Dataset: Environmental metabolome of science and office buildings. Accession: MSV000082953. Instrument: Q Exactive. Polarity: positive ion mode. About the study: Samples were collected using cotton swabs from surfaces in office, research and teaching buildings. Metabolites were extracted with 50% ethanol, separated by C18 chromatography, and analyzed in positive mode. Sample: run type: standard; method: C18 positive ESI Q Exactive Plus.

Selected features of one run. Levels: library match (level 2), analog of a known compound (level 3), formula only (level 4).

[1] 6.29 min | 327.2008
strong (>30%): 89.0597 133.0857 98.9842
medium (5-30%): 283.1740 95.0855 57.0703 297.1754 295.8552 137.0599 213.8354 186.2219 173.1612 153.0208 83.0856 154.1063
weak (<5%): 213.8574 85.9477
Main product ions: 283.1740 C12H27O7+, 133.0857 C6H13O3+, 89.0597 C4H9O2+. [M+H]+ of C14H30O8: heptaethylene glycol, OCCOCCOCCOCCOCCOCCOCCO, or an isomer much like it. (p = 0.90).
Candidates for C14H30O8 [M+H]+, with the chance of each: heptaethylene glycol, OCCOCCOCCOCCOCCOCCOCCO, p=0.46; other, p=0.54

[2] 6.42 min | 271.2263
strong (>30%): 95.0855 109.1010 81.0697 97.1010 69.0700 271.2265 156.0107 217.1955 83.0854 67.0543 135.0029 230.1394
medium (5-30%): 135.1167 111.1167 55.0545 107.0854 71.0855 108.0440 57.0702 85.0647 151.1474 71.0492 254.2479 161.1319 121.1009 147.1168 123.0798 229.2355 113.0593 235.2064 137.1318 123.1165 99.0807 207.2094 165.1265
Main product ions: 109.1010 C8H13+, 97.1010 C7H13+, 95.0855 C7H11+, 81.0697 C6H9+. Ion formula C16H31O3+; adduct and structure open. (p = 0.98)

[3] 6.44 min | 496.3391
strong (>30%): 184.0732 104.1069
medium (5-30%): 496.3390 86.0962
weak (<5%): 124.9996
Peaks explained: 184.0732 C5H15NO4P+, 104.1069 C5H14NO+, 86.0962 C5H12N+. Level 3: LPC 16:0 | C24H50NO7P | [M+H]+.

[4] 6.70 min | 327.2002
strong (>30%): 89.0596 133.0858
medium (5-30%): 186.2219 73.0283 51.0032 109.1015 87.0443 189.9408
Fragment formulas: 133.0858 C6H13O3+, 89.0596 C4H9O2+, 73.0283 C3H5O2+. Best structure, with high confidence: heptaethylene glycol, OCCOCCOCCOCCOCCOCCOCCO (C14H30O8, [M+H]+). (p = 0.96).
Candidates for C14H30O8 [M+H]+, with the chance of each: heptaethylene glycol, OCCOCCOCCOCCOCCOCCOCCO, p=0.96; other, p=0.04

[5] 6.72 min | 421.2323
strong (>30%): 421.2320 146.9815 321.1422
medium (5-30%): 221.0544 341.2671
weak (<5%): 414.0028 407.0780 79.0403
Peaks explained: 221.0544 C6H15NaO5P+, 146.9815 C2H5NaO4P+. C18H39NaO7P+; most likely C18H39O7P as [M+Na]+. No structure assigned. (p = 0.97).
Candidates for C18H39O7P [M+Na]+, with the chance of each: Tri(butoxyethyl)phosphate, CCCCOCCOP(=O)(OCCOCCCC)OCCOCCCC, p=0.17; other, p=0.83

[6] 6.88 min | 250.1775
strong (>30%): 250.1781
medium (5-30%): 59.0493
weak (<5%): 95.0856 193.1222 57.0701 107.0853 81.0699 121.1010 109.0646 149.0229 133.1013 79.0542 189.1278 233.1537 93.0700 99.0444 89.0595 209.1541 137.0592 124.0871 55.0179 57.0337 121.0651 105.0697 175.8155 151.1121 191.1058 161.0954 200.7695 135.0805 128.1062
Ion formula C13H25NNaO2+; adduct and structure open. This ion alone may not settle the call. (p = 0.95)

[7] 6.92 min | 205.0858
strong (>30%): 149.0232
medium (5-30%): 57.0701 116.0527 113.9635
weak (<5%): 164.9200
Fragment formulas: 149.0232 C8H5O3+, 57.0701 C4H9+. Ion formula C12H13O3+; adduct and structure open. (p = 0.99).
Candidates for C12H14O4 [M+H-H2O]+, with the chance of each: Diethyl phthalate, CCOC(=O)c1ccccc1C(=O)OCC, p=0.11; Monobutyl phthalate, CCCCOC(=O)c1ccccc1C(=O)O, p=0.11; other, p=0.78

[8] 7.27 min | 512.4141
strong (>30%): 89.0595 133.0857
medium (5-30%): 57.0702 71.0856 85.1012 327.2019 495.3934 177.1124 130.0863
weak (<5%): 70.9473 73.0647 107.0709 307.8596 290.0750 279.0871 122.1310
Fragments: 133.0857 C6H13O3+, 89.0595 C4H9O2+, 57.0702 C4H9+. Ion formula C26H58NO8+; adduct and structure open. (p = 1.00)

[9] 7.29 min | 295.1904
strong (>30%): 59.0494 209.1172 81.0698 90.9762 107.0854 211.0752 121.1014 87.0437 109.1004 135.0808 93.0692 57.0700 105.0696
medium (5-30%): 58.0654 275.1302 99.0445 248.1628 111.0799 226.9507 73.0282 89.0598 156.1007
Fragments: 209.1172 C12H17O3+, 107.0854 C8H11+, 81.0698 C6H9+, 59.0494 C3H7O+. C17H27O4+; most likely C17H26O4 as [M+H]+. No structure assigned. (p = 0.94).
Candidates for C17H26O4 [M+H]+, with the chance of each: Phytuberin, CC(=O)OC(C)(C)C1CCC2(C)COC3(C)C=COC23C1, p=0.07; C=C1C(C)CCC2(C)C1CC=C1C(OC)OC(OC)C12O, p=0.05; C=CCOC(=O)CCC(=O)OC(C)(C=C)CCC=C(C)C, p=0.03; other, p=0.85

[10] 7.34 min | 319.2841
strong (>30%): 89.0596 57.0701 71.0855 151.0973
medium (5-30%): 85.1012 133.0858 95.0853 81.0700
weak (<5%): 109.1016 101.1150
Level 2: Triethylene Glycol Monododecyl Ether | C18H38O4 | [M+H]+ | CCCCCCCCCCCCOCCOCCOCCO Chain, branch and double-bond positions are not determined.

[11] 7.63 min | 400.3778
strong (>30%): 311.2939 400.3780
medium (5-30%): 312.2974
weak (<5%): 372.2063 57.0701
Ion formula C24H50NO3+; adduct and structure open. (p = 0.98).
Candidates for C24H50NO3 [M]+, with the chance of each: 2-hydroxyethyl-dimethyl-(2-octadecanoyloxyethyl)azanium, CCCCCCCCCCCCCCCCCC(=O)OCC[N+](C)(C)CCO, p=0.42; other, p=0.58

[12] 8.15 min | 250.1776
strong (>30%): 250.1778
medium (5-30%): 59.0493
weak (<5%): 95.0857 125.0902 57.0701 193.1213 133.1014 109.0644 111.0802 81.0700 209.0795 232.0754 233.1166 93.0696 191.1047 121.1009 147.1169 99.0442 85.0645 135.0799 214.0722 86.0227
Ion formula C13H25NNaO2+; adduct and structure open. This ion alone may not settle the call. (p = 0.96)

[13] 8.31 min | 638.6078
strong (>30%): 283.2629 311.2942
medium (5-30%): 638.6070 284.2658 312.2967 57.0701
Fragment formulas: 311.2942 C20H39O2+, 283.2629 C18H35O2+, 57.0701 C4H9+. Ion formula C40H80NO4+; adduct and structure open. (p = 0.95)

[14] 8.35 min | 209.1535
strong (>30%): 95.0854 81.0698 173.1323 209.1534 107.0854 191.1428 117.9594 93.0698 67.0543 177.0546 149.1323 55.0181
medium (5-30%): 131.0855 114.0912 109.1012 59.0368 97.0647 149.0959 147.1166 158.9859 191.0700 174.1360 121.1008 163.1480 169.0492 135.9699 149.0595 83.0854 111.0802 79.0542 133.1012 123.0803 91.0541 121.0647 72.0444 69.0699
Assigned ions: 191.1428 C13H19O+, 173.1323 C13H17+, 107.0854 C8H11+, 95.0854 C7H11+, 93.0698 C7H9+, 81.0698 C6H9+. Ion formula C13H21O2+; adduct and structure open. (p = 1.00)

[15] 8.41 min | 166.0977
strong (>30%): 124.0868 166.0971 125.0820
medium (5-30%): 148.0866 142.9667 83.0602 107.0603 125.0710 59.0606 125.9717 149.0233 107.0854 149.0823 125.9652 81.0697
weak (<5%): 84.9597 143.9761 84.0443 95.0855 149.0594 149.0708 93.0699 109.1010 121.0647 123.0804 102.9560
Fragments: 148.0866 C8H10N3+, 124.0868 C6H10N3+, 83.0602 C4H7N2+. C8H12N3O+; most likely C8H11N3O as [M+H]+. No structure assigned. (p = 0.94)

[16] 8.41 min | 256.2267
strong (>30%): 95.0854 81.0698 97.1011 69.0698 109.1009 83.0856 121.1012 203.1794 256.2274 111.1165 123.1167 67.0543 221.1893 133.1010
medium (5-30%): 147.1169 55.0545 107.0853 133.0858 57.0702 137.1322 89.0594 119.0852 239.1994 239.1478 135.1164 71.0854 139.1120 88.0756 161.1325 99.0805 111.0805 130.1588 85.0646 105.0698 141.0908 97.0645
Fragment formulas: 97.1011 C7H13+, 95.0854 C7H11+, 81.0698 C6H9+, 69.0698 C5H9+. Ion formula C15H30NO2+; adduct and structure open. (p = 1.00)

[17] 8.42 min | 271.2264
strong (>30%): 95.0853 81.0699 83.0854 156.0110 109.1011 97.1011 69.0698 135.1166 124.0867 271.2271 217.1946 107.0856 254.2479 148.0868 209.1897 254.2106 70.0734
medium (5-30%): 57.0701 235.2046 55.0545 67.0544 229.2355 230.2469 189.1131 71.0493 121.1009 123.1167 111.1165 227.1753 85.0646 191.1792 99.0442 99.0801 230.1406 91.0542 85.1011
Main product ions: 95.0853 C7H11+, 83.0854 C6H11+, 81.0699 C6H9+. Ion formula C16H31O3+; adduct and structure open. (p = 0.98)

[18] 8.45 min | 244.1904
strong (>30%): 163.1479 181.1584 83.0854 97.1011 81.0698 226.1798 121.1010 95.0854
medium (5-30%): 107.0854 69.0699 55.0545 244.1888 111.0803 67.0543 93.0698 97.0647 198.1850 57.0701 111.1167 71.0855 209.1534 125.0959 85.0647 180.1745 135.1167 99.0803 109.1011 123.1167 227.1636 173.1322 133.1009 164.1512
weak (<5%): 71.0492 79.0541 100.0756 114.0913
Peaks explained: 181.1584 C12H21O+, 163.1479 C12H19+. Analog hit: Brassylic acid | O=C(O)CCCCCCCCCCCC(=O)O | [M+H]+ | delta -0.9840 | +HN -O. So [M+H]+ of C13H25NO3. Probably O replaced by NH (such as acid to amide); the site is not known. The scaffold is a hypothesis.
